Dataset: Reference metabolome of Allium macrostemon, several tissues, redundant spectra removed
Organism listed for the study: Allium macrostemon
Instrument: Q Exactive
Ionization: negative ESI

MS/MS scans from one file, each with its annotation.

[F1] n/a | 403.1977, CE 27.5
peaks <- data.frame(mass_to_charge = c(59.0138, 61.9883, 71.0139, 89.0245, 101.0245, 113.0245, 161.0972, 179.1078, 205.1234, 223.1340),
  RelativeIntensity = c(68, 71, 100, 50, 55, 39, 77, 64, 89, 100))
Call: The ion is C19H31O9-.
Peak assignments: 59.0138 = C2H3O2- | 71.0139 = C3H3O2- | 89.0245 = C3H5O3- | 101.0245 = C4H5O3- | 113.0245 = C5H5O3- | 161.0972 = C11H13O- | 179.1078 = C11H15O2- | 205.1234 = C13H17O2- (loss of C6H14O7) | 223.1340 = C13H19O3- (loss of C6H12O6)

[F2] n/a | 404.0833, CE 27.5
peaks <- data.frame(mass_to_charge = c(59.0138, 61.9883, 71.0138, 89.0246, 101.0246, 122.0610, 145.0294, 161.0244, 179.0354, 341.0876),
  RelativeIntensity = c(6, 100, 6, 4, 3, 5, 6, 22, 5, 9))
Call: Ion formula probably C15H18NO12-.
Peak assignments: 59.0138 = C2H3O2- | 71.0138 = C3H3O2- | 89.0246 = C3H5O3- | 122.0610 = C7H8NO- | 145.0294 = C9H5O2- | 161.0244 = C9H5O3- | 179.0354 = C9H7O4-

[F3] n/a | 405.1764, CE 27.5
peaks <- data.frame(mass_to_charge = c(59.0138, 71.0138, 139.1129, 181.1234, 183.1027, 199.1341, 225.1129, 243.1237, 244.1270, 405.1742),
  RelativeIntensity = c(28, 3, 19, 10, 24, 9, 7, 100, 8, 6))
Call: The ion is C18H29O10-.
Peak assignments: 59.0138 = C2H3O2- | 139.1129 = C9H15O- | 181.1234 = C11H17O2- | 183.1027 = C10H15O3- | 199.1341 = C11H19O3- | 225.1129 = C12H17O4- (loss of C6H12O6) | 243.1237 = C12H19O5- (loss of C6H10O5) | 405.1742 = C18H29O10- precursor

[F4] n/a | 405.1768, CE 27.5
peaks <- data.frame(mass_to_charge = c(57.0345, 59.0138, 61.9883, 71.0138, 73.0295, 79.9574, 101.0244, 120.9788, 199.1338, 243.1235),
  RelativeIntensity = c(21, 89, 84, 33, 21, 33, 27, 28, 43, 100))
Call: The ion is C18H29O10-.
Peak assignments: 57.0345 = C3H5O- | 59.0138 = C2H3O2- | 71.0138 = C3H3O2- | 73.0295 = C3H5O2- | 101.0244 = C4H5O3- | 120.9788 = C2HO6- | 199.1338 = C11H19O3- | 243.1235 = C12H19O5- (loss of C6H10O5)

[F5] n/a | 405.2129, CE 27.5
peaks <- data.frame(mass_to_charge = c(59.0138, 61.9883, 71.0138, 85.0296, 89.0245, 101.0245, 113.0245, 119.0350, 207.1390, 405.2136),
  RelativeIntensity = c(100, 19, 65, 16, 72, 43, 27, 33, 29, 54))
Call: The ion is C19H33O9-.
Peak assignments: 59.0138 = C2H3O2- | 71.0138 = C3H3O2- | 85.0296 = C4H5O2- | 89.0245 = C3H5O3- | 101.0245 = C4H5O3- | 113.0245 = C5H5O3- | 119.0350 = C4H7O4- | 207.1390 = C13H19O2- (loss of C6H14O7) | 405.2136 = C19H33O9- precursor

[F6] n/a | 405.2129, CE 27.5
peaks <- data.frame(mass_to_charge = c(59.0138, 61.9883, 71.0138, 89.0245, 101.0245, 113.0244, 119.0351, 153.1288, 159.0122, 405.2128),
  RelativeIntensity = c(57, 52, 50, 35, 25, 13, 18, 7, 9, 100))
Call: The ion is C19H33O9-.
Peak assignments: 59.0138 = C2H3O2- | 71.0138 = C3H3O2- | 89.0245 = C3H5O3- | 101.0245 = C4H5O3- | 113.0244 = C5H5O3- | 119.0351 = C4H7O4- | 153.1288 = C10H17O- | 405.2128 = C19H33O9- precursor

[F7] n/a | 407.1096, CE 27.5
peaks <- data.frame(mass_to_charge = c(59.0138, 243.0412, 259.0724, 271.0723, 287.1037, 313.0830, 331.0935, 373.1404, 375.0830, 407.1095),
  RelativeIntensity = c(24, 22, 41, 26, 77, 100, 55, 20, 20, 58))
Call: Likely formula C18H20N2O9 ([M-H]-, ion C18H19N2O9-).
Peak assignments: 59.0138 = C2H3O2- | 243.0412 = C12H7N2O4- (loss of C6H12O5) | 259.0724 = C13H11N2O4- (loss of C5H8O5) | 271.0723 = C14H11N2O4- (loss of C4H8O5) | 287.1037 = C15H15N2O4- (loss of C3H4O5) | 313.0830 = C16H13N2O5- (loss of C2H6O4) | 331.0935 = C16H15N2O6- (loss of C2H4O3) | 375.0830 = C17H15N2O8- (loss of CH4O) | 407.1095 = C18H19N2O9- precursor

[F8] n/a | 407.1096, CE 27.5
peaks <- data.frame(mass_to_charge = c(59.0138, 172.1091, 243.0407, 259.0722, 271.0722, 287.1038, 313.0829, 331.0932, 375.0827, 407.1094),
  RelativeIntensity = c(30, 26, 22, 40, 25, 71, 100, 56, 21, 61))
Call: Likely formula C18H20N2O9 ([M-H]-, ion C18H19N2O9-).
Peak assignments: 59.0138 = C2H3O2- | 243.0407 = C12H7N2O4- (loss of C6H12O5) | 259.0722 = C13H11N2O4- (loss of C5H8O5) | 271.0722 = C14H11N2O4- (loss of C4H8O5) | 287.1038 = C15H15N2O4- (loss of C3H4O5) | 313.0829 = C16H13N2O5- (loss of C2H6O4) | 331.0932 = C16H15N2O6- (loss of C2H4O3) | 407.1094 = C18H19N2O9- precursor

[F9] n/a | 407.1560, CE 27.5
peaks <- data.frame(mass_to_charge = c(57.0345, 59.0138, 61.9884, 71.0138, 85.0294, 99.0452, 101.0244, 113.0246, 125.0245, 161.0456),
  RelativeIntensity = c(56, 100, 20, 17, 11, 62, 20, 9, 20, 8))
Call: The ion is C17H27O11-.
Peak assignments: 57.0345 = C3H5O- | 59.0138 = C2H3O2- | 71.0138 = C3H3O2- | 85.0294 = C4H5O2- | 99.0452 = C5H7O2- | 101.0244 = C4H5O3- | 113.0246 = C5H5O3- | 125.0245 = C6H5O3- | 161.0456 = C6H9O5-

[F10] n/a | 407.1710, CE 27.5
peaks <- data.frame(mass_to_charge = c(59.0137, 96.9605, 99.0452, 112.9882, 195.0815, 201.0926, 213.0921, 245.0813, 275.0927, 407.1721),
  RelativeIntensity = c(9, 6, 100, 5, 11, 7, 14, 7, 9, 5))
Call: Likely formula C21H28O8 ([M-H]-, ion C21H27O8-).
Peak assignments: 59.0137 = C2H3O2- | 99.0452 = C5H7O2- | 112.9882 = C4HO4- | 195.0815 = C14H11O- | 201.0926 = C13H13O2- | 213.0921 = C14H13O2- (loss of C7H14O6) | 275.0927 = C15H15O5- (loss of C6H12O3) | 407.1721 = C21H27O8- precursor

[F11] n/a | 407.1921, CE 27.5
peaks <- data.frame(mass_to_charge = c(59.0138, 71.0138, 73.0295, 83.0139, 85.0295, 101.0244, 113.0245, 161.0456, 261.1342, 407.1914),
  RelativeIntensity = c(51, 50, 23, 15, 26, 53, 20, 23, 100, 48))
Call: The ion is C18H31O10-.
Peak assignments: 59.0138 = C2H3O2- | 71.0138 = C3H3O2- | 73.0295 = C3H5O2- | 83.0139 = C4H3O2- | 85.0295 = C4H5O2- | 101.0244 = C4H5O3- | 113.0245 = C5H5O3- | 161.0456 = C6H9O5- | 261.1342 = C12H21O6- (loss of C6H10O4) | 407.1914 = C18H31O10- precursor

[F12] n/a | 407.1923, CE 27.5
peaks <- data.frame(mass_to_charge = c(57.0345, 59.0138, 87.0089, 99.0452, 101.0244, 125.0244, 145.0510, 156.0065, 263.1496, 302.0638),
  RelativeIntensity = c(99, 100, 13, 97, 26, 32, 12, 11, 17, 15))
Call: The ion is C18H31O10-.
Peak assignments: 57.0345 = C3H5O- | 59.0138 = C2H3O2- | 87.0089 = C3H3O3- | 99.0452 = C5H7O2- | 101.0244 = C4H5O3- | 125.0244 = C6H5O3- | 145.0510 = C6H9O4- | 156.0065 = C6H4O5-• | 263.1496 = C12H23O6- (loss of C6H8O4)

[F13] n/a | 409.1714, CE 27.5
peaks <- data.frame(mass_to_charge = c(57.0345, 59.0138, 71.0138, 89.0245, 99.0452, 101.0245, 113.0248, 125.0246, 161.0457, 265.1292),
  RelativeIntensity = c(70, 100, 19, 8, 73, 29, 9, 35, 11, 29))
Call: The ion is C17H29O11-.
Peak assignments: 57.0345 = C3H5O- | 59.0138 = C2H3O2- | 71.0138 = C3H3O2- | 89.0245 = C3H5O3- | 99.0452 = C5H7O2- | 101.0245 = C4H5O3- | 113.0248 = C5H5O3- | 125.0246 = C6H5O3- | 161.0457 = C6H9O5- | 265.1292 = C11H21O7- (loss of C6H8O4)

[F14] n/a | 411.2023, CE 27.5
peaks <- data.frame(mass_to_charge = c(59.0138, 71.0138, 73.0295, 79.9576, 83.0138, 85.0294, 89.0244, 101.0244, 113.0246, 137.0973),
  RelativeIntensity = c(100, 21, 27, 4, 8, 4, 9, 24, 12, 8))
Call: Likely formula C21H32O8 ([M-H]-, ion C21H31O8-).
Peak assignments: 59.0138 = C2H3O2- | 71.0138 = C3H3O2- | 73.0295 = C3H5O2- | 83.0138 = C4H3O2- | 89.0244 = C3H5O3- | 101.0244 = C4H5O3- | 113.0246 = C5H5O3- | 137.0973 = C9H13O-
Ranked candidates for C21H32O8 [M-H]-: 29% CC(=O)OCC1OC(OC(C)C=CC2C(C)=CC(=O)CC2(C)C)C(O)C(O)C1O | 3% CC(=O)OC1C(OC(C)C=CC2C(C)=CC(=O)CC2(C)C)OC(CO)C(O)C1O (in silico) | 68% other

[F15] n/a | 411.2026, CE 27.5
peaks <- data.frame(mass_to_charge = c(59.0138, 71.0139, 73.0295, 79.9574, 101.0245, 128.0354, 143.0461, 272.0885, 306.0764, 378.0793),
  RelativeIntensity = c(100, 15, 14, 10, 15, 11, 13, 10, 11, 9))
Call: Likely formula C21H32O8 ([M-H]-, ion C21H31O8-).
Peak assignments: 59.0138 = C2H3O2- | 71.0139 = C3H3O2- | 73.0295 = C3H5O2- | 101.0245 = C4H5O3-
Ranked candidates for C21H32O8 [M-H]-: 29% CC(=O)OCC1OC(OC(C)C=CC2C(C)=CC(=O)CC2(C)C)C(O)C(O)C1O | 3% CC(=O)OC1C(OC(C)C=CC2C(C)=CC(=O)CC2(C)C)OC(CO)C(O)C1O (in silico) | 68% other

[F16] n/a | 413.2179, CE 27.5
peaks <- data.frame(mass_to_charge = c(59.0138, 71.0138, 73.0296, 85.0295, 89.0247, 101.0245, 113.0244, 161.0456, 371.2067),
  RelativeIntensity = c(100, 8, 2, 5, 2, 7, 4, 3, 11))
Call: The ion is C21H33O8-.
Peak assignments: 59.0138 = C2H3O2- | 71.0138 = C3H3O2- | 85.0295 = C4H5O2- | 101.0245 = C4H5O3-

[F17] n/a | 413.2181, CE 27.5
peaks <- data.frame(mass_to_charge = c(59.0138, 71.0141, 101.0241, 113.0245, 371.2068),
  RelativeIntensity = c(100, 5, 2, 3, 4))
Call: The ion is C21H33O8-.
Peak assignments: 59.0138 = C2H3O2- | 71.0141 = C3H3O2-

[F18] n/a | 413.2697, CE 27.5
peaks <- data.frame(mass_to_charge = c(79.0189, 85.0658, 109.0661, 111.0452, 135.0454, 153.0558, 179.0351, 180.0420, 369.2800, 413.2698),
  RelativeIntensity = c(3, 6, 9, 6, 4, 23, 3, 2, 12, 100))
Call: Likely formula C26H38O4 ([M-H]-, ion C26H37O4-).
Peak assignments: 79.0189 = C5H3O- | 85.0658 = C5H9O- | 109.0661 = C7H9O- | 111.0452 = C6H7O2- | 135.0454 = C8H7O2- | 153.0558 = C8H9O3- | 179.0351 = C9H7O4- | 369.2800 = C25H37O2- (loss of CO2) | 413.2698 = C26H37O4- precursor
Ranked candidates for C26H38O4 [M-H]-: 18% CCC=CCC=CCC=CCCCCCCCC(=O)c1c(O)c(C)c(O)c(C)c1O (in silico) | 82% other

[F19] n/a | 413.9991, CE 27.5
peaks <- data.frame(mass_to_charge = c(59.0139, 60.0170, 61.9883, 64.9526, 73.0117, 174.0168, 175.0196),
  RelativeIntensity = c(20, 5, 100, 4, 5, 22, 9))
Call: Not annotated.

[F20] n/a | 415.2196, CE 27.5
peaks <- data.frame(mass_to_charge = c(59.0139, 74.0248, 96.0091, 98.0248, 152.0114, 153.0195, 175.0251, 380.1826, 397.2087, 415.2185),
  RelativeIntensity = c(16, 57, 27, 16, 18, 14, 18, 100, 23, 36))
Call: The ion is C18H31N4O7-.
Peak assignments: 59.0139 = C2H3O2- | 74.0248 = C2H4NO2- | 96.0091 = C4H2NO2- | 98.0248 = C4H4NO2- | 152.0114 = C7H4O4-• | 153.0195 = C7H5O4- | 175.0251 = C6H7O6- | 380.1826 = C18H26N3O6- (loss of H2O + NH3) | 397.2087 = C18H29N4O6- (loss of H2O) | 415.2185 = C18H31N4O7- precursor

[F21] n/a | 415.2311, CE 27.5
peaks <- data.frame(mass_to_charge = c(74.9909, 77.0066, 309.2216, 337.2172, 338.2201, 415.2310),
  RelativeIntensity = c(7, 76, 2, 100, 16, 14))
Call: The ion is C25H35O3S-.
Peak assignments: 74.9909 = C2H3OS- | 77.0066 = C2H5OS- | 337.2172 = C23H29O2- (loss of C2H6OS) | 415.2310 = C25H35O3S- precursor

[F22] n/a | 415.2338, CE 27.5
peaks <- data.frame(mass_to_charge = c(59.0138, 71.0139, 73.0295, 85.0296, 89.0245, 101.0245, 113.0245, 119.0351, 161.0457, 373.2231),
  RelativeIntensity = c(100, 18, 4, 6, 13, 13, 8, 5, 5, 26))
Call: Likely formula C21H36O8 ([M-H]-, ion C21H35O8-).
Peak assignments: 59.0138 = C2H3O2- | 71.0139 = C3H3O2- | 85.0296 = C4H5O2- | 89.0245 = C3H5O3- | 101.0245 = C4H5O3- | 113.0245 = C5H5O3- | 119.0351 = C4H7O4- | 161.0457 = C6H9O5- | 373.2231 = C19H33O7- (loss of C2H2O)

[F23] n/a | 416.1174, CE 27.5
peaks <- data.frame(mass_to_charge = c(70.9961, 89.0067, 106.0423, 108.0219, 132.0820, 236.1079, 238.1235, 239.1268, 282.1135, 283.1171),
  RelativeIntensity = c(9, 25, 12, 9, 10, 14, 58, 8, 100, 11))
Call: Formula only (level 4): C21H23NO6S, [M-H]-.
Peak assignments: 70.9961 = C3H3S- | 89.0067 = C3H5OS- | 106.0423 = C7H6O-• | 132.0820 = C9H10N- | 236.1079 = C16H14NO- (loss of C5H8O5S) | 238.1235 = C16H16NO- (loss of C5H6O5S) | 282.1135 = C17H16NO3- (loss of C4H6O3S)

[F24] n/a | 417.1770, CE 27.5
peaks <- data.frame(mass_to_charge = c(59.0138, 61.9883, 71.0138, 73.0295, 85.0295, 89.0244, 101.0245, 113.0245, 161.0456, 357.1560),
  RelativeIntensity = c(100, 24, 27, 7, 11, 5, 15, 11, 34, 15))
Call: The ion is C19H29O10-.
Peak assignments: 59.0138 = C2H3O2- | 71.0138 = C3H3O2- | 73.0295 = C3H5O2- | 85.0295 = C4H5O2- | 89.0244 = C3H5O3- | 101.0245 = C4H5O3- | 113.0245 = C5H5O3- | 161.0456 = C6H9O5- | 357.1560 = C17H25O8- (loss of C2H4O2)

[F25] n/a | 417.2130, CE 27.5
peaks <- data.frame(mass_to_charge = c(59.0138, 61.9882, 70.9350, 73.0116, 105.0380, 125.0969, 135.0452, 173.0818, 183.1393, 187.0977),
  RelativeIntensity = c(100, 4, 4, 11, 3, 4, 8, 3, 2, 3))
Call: The ion is C20H33O9-.
Peak assignments: 59.0138 = C2H3O2- | 125.0969 = C8H13O- | 135.0452 = C8H7O2-

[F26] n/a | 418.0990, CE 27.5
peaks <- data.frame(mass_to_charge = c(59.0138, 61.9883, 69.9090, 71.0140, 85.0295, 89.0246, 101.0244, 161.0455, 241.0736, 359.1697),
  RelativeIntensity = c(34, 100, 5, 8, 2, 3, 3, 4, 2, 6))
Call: Precursor ion composition C16H20NO12-; no structure assigned.
Peak assignments: 59.0138 = C2H3O2- | 71.0140 = C3H3O2- | 161.0455 = C6H9O5-

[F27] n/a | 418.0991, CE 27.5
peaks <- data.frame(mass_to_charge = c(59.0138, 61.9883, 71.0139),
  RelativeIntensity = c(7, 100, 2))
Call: The ion is best explained as C16H20NO12-.
Peak assignments: 59.0138 = C2H3O2-

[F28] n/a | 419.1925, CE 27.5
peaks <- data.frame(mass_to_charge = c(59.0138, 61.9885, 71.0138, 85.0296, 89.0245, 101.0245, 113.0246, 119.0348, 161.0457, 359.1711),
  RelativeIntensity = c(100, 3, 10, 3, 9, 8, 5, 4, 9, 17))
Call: The ion is C19H31O10-.
Peak assignments: 59.0138 = C2H3O2- | 71.0138 = C3H3O2- | 89.0245 = C3H5O3- | 101.0245 = C4H5O3- | 113.0246 = C5H5O3- | 161.0457 = C6H9O5- | 359.1711 = C17H27O8- (loss of C2H4O2)

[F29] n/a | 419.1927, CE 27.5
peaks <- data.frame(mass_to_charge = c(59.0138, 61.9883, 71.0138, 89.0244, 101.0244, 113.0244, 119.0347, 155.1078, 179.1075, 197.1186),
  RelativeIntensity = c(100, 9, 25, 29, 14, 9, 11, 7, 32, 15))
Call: The ion is C19H31O10-.
Peak assignments: 59.0138 = C2H3O2- | 71.0138 = C3H3O2- | 89.0244 = C3H5O3- | 101.0244 = C4H5O3- | 113.0244 = C5H5O3- | 119.0347 = C4H7O4- | 155.1078 = C9H15O2- | 179.1075 = C11H15O2- | 197.1186 = C11H17O3-

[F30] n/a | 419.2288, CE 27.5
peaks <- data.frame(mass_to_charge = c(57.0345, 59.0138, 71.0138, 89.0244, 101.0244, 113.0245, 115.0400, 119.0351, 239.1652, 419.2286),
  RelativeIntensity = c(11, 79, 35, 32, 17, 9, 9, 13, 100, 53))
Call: Likely formula C20H36O9 ([M-H]-, ion C20H35O9-).
Peak assignments: 57.0345 = C3H5O- | 59.0138 = C2H3O2- | 71.0138 = C3H3O2- | 89.0244 = C3H5O3- | 101.0244 = C4H5O3- | 113.0245 = C5H5O3- | 115.0400 = C5H7O3- | 119.0351 = C4H7O4- | 239.1652 = C14H23O3- (loss of C6H12O6) | 419.2286 = C20H35O9- precursor
